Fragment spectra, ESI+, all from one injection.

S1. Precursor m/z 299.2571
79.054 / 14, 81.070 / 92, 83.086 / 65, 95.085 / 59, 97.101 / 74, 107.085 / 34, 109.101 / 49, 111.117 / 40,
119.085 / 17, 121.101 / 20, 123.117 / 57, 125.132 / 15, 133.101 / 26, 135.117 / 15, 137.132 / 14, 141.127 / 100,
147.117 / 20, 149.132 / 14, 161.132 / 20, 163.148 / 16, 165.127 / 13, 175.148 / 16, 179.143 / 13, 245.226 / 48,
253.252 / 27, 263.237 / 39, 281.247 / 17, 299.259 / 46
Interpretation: Composition C18H35O3+; not identified further. (p = 1.00). Elutes at 348 s.
Assigned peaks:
79.054: C6H7+
81.070: C6H9+
83.086: C6H11+
95.085: C7H11+
97.101: C7H13+
107.085: C8H11+ (loss of C10H24O3)
109.101: C8H13+ (loss of C10H22O3)
111.117: C8H15+ (loss of C10H20O3)
119.085: C9H11+ (loss of C9H24O3)
121.101: C9H13+ (loss of C9H22O3)
123.117: C9H15+ (loss of C9H20O3)
125.132: C9H17+ (loss of C9H18O3)
133.101: C10H13+ (loss of C8H22O3)
135.117: C10H15+ (loss of C8H20O3)
137.132: C10H17+ (loss of C8H18O3)
141.127: C9H17O+ (loss of C9H18O2)
147.117: C11H15+ (loss of C7H20O3)
149.132: C11H17+ (loss of C7H18O3)
161.132: C12H17+ (loss of C6H18O3)
163.148: C12H19+ (loss of C6H16O3)
245.226: C18H29+ (loss of 3 H2O)
253.252: C17H33O+ (loss of CH2O2)
263.237: C18H31O+ (loss of 2 H2O)
281.247: C18H33O2+ (loss of H2O)
299.259: C18H35O3+ precursor

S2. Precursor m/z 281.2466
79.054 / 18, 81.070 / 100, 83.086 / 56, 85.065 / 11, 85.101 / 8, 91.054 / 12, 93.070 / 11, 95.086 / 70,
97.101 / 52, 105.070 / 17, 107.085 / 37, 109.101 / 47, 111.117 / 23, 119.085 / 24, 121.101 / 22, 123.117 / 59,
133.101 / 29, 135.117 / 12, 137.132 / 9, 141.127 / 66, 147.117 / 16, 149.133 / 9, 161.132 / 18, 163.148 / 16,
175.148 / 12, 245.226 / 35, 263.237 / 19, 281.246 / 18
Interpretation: Composition C18H33O2+; not identified further. Class: Fatty Acyls. (p = 1.00). Elutes at 349 s.
Assigned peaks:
79.054: C6H7+
81.070: C6H9+
83.086: C6H11+ (loss of C12H22O2)
85.065: C5H9O+ (loss of C13H24O)
85.101: C6H13+ (loss of C12H20O2)
91.054: C7H7+ (loss of C11H26O2)
93.070: C7H9+ (loss of C11H24O2)
95.086: C7H11+ (loss of C11H22O2)
97.101: C7H13+ (loss of C11H20O2)
105.070: C8H9+ (loss of C10H24O2)
107.085: C8H11+ (loss of C10H22O2)
109.101: C8H13+ (loss of C10H20O2)
111.117: C8H15+ (loss of C10H18O2)
119.085: C9H11+ (loss of C9H22O2)
121.101: C9H13+ (loss of C9H20O2)
123.117: C9H15+ (loss of C9H18O2)
133.101: C10H13+ (loss of C8H20O2)
135.117: C10H15+ (loss of C8H18O2)
137.132: C10H17+ (loss of C8H16O2)
141.127: C9H17O+ (loss of C9H16O)
147.117: C11H15+ (loss of C7H18O2)
149.133: C11H17+ (loss of C7H16O2)
163.148: C12H19+ (loss of C6H14O2)
245.226: C18H29+ (loss of 2 H2O)
263.237: C18H31O+ (loss of H2O)
281.246: C18H33O2+ precursor

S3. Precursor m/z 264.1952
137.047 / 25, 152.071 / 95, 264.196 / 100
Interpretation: Ion C16H26NO2+, likely [M+H]+ of C16H25NO2; structure open. Class: Benzene and substituted derivatives. (p = 0.99). Elutes at 350 s.
Possible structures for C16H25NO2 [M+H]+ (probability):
2-ethylhexyl 4-(methylamino)benzoate, CCCCC(CC)COC(=O)c1ccc(NC)cc1 (0.30)
octan-2-yl 4-(methylamino)benzoate, CCCCCCC(C)OC(=O)c1ccc(NC)cc1 (0.08)
something else (0.62)
Assigned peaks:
137.047: C7H7NO2+•
152.071: C8H10NO2+ (loss of C8H16)
264.196: C16H26NO2+ precursor

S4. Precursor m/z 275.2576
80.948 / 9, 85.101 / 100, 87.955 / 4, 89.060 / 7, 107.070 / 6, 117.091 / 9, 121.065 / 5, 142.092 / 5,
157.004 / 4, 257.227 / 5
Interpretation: Ion C16H35O3+, likely [M+H]+ of C16H34O3; structure open. Class: Organooxygen compounds. (p = 0.96). Elutes at 352 s.
Possible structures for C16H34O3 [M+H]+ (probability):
2-(2-dodecoxyethoxy)ethanol, CCCCCCCCCCCCOCCOCCO (0.30)
something else (0.70)
Assigned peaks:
85.101: C6H13+ (loss of C10H22O3)
107.070: C4H11O3+ (loss of C12H24)
117.091: C6H13O2+ (loss of C10H22O)

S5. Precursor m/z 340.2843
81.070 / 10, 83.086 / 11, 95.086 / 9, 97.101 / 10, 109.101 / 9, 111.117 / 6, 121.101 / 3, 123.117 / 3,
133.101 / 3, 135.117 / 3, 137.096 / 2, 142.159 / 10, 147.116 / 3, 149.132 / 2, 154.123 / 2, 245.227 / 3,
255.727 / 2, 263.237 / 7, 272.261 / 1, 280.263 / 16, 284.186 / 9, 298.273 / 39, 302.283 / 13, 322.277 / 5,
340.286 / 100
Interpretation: Composition C20H38NO3+; not identified further. (p = 1.00). Elutes at 352 s.
Assigned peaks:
81.070: C6H9+
83.086: C6H11+
95.086: C7H11+
97.101: C7H13+
109.101: C8H13+
111.117: C8H15+
121.101: C9H13+
123.117: C9H15+
133.101: C10H13+
135.117: C10H15+
137.096: C9H13O+
142.159: C9H20N+ (loss of C11H18O3)
147.116: C11H15+ (loss of C9H23NO3)
149.132: C11H17+ (loss of C9H21NO3)
154.123: C9H16NO+ (loss of C11H22O2)
245.227: C18H29+ (loss of C2H9NO3)
263.237: C18H31O+ (loss of C2H7NO2)
280.263: C18H34NO+ (loss of C2H4O2)
298.273: C18H36NO2+ (loss of C2H2O)
340.286: C20H38NO3+ precursor

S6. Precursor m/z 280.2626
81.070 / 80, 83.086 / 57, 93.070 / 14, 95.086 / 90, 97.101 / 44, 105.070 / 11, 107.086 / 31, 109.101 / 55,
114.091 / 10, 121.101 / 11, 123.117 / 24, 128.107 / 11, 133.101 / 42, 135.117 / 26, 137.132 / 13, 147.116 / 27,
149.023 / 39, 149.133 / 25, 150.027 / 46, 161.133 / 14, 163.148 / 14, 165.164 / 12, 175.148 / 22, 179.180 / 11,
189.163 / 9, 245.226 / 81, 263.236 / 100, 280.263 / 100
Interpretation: Composition C18H34NO+; not identified further. Class: Fatty Acyls. (p = 1.00). Elutes at 356 s.
Assigned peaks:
81.070: C6H9+ (loss of C12H25NO)
83.086: C6H11+ (loss of C12H23NO)
93.070: C7H9+ (loss of C11H25NO)
95.086: C7H11+ (loss of C11H23NO)
97.101: C7H13+ (loss of C11H21NO)
105.070: C8H9+ (loss of C10H25NO)
107.086: C8H11+ (loss of C10H23NO)
109.101: C8H13+ (loss of C10H21NO)
114.091: C6H12NO+ (loss of C12H22)
121.101: C9H13+ (loss of C9H21NO)
123.117: C9H15+ (loss of C9H19NO)
128.107: C7H14NO+ (loss of C11H20)
133.101: C10H13+ (loss of C8H21NO)
135.117: C10H15+ (loss of C8H19NO)
137.132: C10H17+ (loss of C8H17NO)
147.116: C11H15+ (loss of C7H19NO)
149.133: C11H17+ (loss of C7H17NO)
163.148: C12H19+ (loss of C6H15NO)
165.164: C12H21+ (loss of C6H13NO)
179.180: C13H23+ (loss of C5H11NO)
245.226: C18H29+ (loss of H2O + NH3)
263.236: C18H31O+ (loss of NH3)
280.263: C18H34NO+ precursor

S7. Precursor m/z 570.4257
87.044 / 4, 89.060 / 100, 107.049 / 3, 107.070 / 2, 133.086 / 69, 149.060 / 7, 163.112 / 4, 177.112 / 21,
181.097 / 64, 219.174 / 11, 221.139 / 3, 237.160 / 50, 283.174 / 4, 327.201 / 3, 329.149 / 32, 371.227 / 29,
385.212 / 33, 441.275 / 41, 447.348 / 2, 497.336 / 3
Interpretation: [M+NH4]+ of C34H52N2O4: Antioxidant 1024, CC(C)(C)c1cc(CCC(=O)NNC(=O)CCc2cc(C(C)(C)C)c(O)c(C(C)(C)C)c2)cc(C(C)(C)C)c1O. (p = 0.92). Elutes at 358 s.
Possible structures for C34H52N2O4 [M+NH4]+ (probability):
Antioxidant 1024, CC(C)(C)c1cc(CCC(=O)NNC(=O)CCc2cc(C(C)(C)C)c(O)c(C(C)(C)C)c2)cc(C(C)(C)C)c1O (0.92)
something else (0.08)
Assigned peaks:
87.044: C4H7O2+
149.060: C9H9O2+
181.097: C9H13N2O2+
219.174: C15H23O+ (*Cc1cc(C(C)(C)C)c(O)c(C(C)(C)C)c1)
237.160: C13H21N2O2+
329.149: C18H21N2O4+
385.212: C22H29N2O4+ (loss of C12H27N)
441.275: C26H37N2O4+ (loss of C8H19N)

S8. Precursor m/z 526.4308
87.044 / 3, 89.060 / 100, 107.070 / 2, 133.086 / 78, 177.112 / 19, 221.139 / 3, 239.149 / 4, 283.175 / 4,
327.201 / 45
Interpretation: Ion C27H60NO8+, likely [M+NH4]+ of C27H56O8; structure open. Class: Organooxygen compounds. (p = 0.99). Elutes at 359 s.
Possible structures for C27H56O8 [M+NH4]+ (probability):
CCCCCCCCCCCCCOCCOCCOCCOCCOCCOCCOCCO (0.19)
CCCCCCCCCCCC(C)OCCOCCOCCOCCOCCOCCOCCO (in silico) (0.10)
something else (0.71)
Assigned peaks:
283.175: C12H27O7+
327.201: C14H31O8+ (loss of C13H29N)

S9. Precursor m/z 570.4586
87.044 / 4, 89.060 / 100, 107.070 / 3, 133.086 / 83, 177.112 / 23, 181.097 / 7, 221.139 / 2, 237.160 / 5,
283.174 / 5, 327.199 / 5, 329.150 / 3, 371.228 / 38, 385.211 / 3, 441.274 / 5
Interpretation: Ion C29H64NO9+, likely [M+NH4]+ of C29H60O9; structure open. Class: Organooxygen compounds. (p = 0.95). Elutes at 359 s.
Possible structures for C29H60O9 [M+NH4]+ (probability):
CCCCCCCCCCCC(C)OCCOCCOCCOCCOCCOCCOCCOCCO (0.26)
CCCCCCCCCCCCCOCCOCCOCCOCCOCCOCCOCCOCCO (0.14)
CCCCCCCCCCC(CC)OCCOCCOCCOCCOCCOCCOCCOCCO (in silico) (0.04)
CCCCCCC(CCCCCC)OCCOCCOCCOCCOCCOCCOCCOCCO (in silico) (0.03)
something else (0.53)
Assigned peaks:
89.060: C4H9O2+
133.086: C6H13O3+
177.112: C8H17O4+
283.174: C12H27O7+
371.228: C16H35O9+ (loss of C13H29N)

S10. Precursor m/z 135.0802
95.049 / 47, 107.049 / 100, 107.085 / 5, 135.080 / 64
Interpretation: Composition C9H11O+; not identified further. Class: Phenol ethers. (p = 1.00). Elutes at 360 s.
Assigned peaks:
95.049: C6H7O+ (loss of C3H4)
107.049: C7H7O+ (loss of C2H4)
107.085: C8H11+ (loss of CO)
135.080: C9H11O+ precursor

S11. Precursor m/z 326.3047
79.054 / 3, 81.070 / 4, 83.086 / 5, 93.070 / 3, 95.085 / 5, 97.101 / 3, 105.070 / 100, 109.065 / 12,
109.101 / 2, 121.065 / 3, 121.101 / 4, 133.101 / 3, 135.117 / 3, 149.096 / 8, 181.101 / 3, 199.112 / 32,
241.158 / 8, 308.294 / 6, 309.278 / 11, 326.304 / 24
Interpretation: Composition C20H40NO2+; not identified further. (p = 1.00). Elutes at 362 s.
Assigned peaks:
83.086: C6H11+
95.085: C7H11+
105.070: C8H9+
109.065: C7H9O+
121.101: C9H13+
149.096: C10H13O+ (loss of C10H27NO)
308.294: C20H38NO+ (loss of H2O)
309.278: C20H37O2+ (loss of NH3)
326.304: C20H40NO2+ precursor

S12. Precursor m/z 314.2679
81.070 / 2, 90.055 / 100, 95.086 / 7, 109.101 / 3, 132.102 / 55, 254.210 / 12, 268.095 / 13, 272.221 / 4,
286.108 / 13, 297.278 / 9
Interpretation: Ion C18H36NO3+, likely [M+H]+ of C18H35NO3; structure open. Class: Carboxylic acids and derivatives. (p = 0.94). Elutes at 366 s.
Assigned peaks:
90.055: C3H8NO2+
95.086: C7H11+
132.102: C6H14NO2+ (loss of C12H22O)

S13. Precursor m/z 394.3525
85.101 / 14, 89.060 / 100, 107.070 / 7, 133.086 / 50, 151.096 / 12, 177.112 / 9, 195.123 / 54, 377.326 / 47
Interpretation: Ion C21H48NO5+, likely [M+NH4]+ of C21H44O5; structure open. Class: Organooxygen compounds. (p = 0.95). Elutes at 369 s.
Possible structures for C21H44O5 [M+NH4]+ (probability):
2-[2-[2-(2-tridecoxyethoxy)ethoxy]ethoxy]ethanol, CCCCCCCCCCCCCOCCOCCOCCOCCO (0.13)
2-[2-[2-(2-tridecan-7-yloxyethoxy)ethoxy]ethoxy]ethanol, CCCCCCC(CCCCCC)OCCOCCOCCOCCO (0.06)
CCCCCCCCCCCC(C)OCCOCCOCCOCCO (in silico) (0.04)
something else (0.77)
Assigned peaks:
85.101: C6H13+
107.070: C4H11O3+
151.096: C6H15O4+
195.123: C8H19O5+ (loss of C13H29N)
377.326: C21H45O5+ (loss of NH3)

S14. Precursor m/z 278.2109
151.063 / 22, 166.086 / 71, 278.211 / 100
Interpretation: [M+H]+ of C17H27NO2: 2-Ethylhexyl 4-(dimethylamino)benzoate, CCCCC(CC)COC(=O)c1ccc(N(C)C)cc1. Class: Benzene and substituted derivatives. (p = 0.93). Elutes at 377 s.
Possible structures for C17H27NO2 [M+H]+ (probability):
2-Ethylhexyl 4-(dimethylamino)benzoate, CCCCC(CC)COC(=O)c1ccc(N(C)C)cc1 (0.93)
something else (0.07)
Assigned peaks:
151.063: C8H9NO2+•
166.086: C9H12NO2+ (*OC(=O)c1ccc(N(C)C)cc1)
278.211: C17H28NO2+ precursor

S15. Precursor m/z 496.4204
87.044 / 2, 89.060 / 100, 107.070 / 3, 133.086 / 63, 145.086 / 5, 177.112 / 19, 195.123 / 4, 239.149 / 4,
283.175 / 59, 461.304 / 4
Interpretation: Ion C26H58NO7+, likely [M+NH4]+ of C26H54O7; structure open. Class: Organooxygen compounds. (p = 0.92). Elutes at 379 s.
Possible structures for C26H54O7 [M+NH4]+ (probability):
3,6,9,12,15,18-Hexaoxadotriacontan-1-ol, CCCCCCCCCCCCCCOCCOCCOCCOCCOCCOCCO (0.30)
CCCCCCCCCCCCC(C)OCCOCCOCCOCCOCCOCCO (in silico) (0.07)
something else (0.63)
Assigned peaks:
145.086: C7H13O3+
195.123: C8H19O5+
239.149: C10H23O6+
283.175: C12H27O7+

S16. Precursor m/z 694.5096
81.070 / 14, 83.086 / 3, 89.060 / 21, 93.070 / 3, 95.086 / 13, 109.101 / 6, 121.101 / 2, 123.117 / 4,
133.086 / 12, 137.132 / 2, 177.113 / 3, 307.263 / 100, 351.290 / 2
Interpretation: Ion C36H72NO11+, likely [M+NH4]+ of C36H68O11; structure open. Class: Fatty Acyls. (p = 0.93). Elutes at 379 s.
Possible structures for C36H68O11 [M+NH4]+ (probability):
CCCCCC=CCC=CCCCCCCCC(=O)OCCOCCOCCOCCOCCOCCOCCOCCOCCO (in silico) (0.22)
something else (0.78)
Assigned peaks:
81.070: C6H9+
89.060: C4H9O2+
95.086: C7H11+
109.101: C8H13+
133.086: C6H13O3+
307.263: C20H35O2+

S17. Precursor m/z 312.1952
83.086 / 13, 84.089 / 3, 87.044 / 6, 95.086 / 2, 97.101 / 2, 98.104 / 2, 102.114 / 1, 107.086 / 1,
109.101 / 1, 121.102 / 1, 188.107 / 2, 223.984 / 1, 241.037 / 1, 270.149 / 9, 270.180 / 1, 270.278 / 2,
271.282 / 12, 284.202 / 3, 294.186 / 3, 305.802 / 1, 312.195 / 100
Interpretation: Composition C20H26NO2+; not identified further. (p = 0.94). Elutes at 384 s.
Assigned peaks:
83.086: C6H11+
87.044: C4H7O2+
95.086: C7H11+
97.101: C7H13+
107.086: C8H11+
109.101: C8H13+
121.102: C9H13+ (loss of C11H13NO2)
188.107: C12H14NO+ (loss of C8H12O)
270.149: C17H20NO2+ (loss of C3H6)
284.202: C19H26NO+ (loss of CO)
294.186: C20H24NO+ (loss of H2O)
312.195: C20H26NO2+ precursor

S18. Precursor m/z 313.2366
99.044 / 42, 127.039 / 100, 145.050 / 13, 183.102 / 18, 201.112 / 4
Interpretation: Ion C18H33O4+, likely [M+H]+ of C18H32O4; structure open. Class: Fatty Acyls. (p = 0.94). Elutes at 393 s.
Assigned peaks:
99.044: C5H7O2+
127.039: C6H7O3+ (loss of C12H26O)
145.050: C6H9O4+ (loss of C12H24)
183.102: C10H15O3+ (loss of C8H18O)

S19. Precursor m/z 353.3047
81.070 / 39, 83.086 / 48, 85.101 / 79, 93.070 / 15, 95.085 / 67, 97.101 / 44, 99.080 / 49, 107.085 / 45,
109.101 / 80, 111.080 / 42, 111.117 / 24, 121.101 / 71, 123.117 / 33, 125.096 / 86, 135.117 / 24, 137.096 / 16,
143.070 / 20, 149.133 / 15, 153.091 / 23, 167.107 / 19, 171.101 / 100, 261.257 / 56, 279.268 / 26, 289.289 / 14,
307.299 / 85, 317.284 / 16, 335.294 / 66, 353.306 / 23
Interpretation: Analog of Lactobacillic acid (CCCCCCC1CC1CCCCCCCCCC(=O)O); mass difference +56.0262, +C3H4O. Likely C22H40O3, observed as [M+H]+. The link is tentative. Elutes at 396 s.
Assigned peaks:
81.070: C6H9+
83.086: C6H11+
85.101: C6H13+
93.070: C7H9+
95.085: C7H11+
97.101: C7H13+
107.085: C8H11+
109.101: C8H13+
111.080: C7H11O+
111.117: C8H15+
121.101: C9H13+
123.117: C9H15+
125.096: C8H13O+
135.117: C10H15+
137.096: C9H13O+
149.133: C11H17+
153.091: C9H13O2+
167.107: C10H15O2+ (loss of C12H26O)
171.101: C9H15O3+ (loss of C13H26)
261.257: C19H33+ (loss of C3H8O3)
279.268: C19H35O+ (loss of C3H6O2)
317.284: C22H37O+ (loss of 2 H2O)
335.294: C22H39O2+ (loss of H2O)
353.306: C22H41O3+ precursor

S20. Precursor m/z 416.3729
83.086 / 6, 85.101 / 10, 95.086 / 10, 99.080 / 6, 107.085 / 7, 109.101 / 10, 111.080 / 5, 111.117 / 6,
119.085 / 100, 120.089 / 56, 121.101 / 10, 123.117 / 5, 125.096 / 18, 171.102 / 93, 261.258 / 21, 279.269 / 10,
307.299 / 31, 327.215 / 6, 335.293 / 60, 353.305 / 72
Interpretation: Ion C24H50NO4+, likely [M+NH4]+ of C24H46O4; structure open. (p = 0.97). Elutes at 397 s.
Assigned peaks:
83.086: C6H11+
85.101: C6H13+
95.086: C7H11+
99.080: C6H11O+
107.085: C8H11+
109.101: C8H13+
111.080: C7H11O+
111.117: C8H15+
119.085: C9H11+
121.101: C9H13+
123.117: C9H15+
125.096: C8H13O+
171.102: C9H15O3+
307.299: C21H39O+ (loss of C3H11NO3)
335.293: C22H39O2+ (loss of C2H11NO2)
353.305: C22H41O3+ (loss of C2H9NO)

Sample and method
Organism: Homo sapiens
MS platform: Q Exactive
Run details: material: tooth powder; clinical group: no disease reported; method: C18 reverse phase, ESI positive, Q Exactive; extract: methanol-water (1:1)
Data set: phase2 1000 teeth
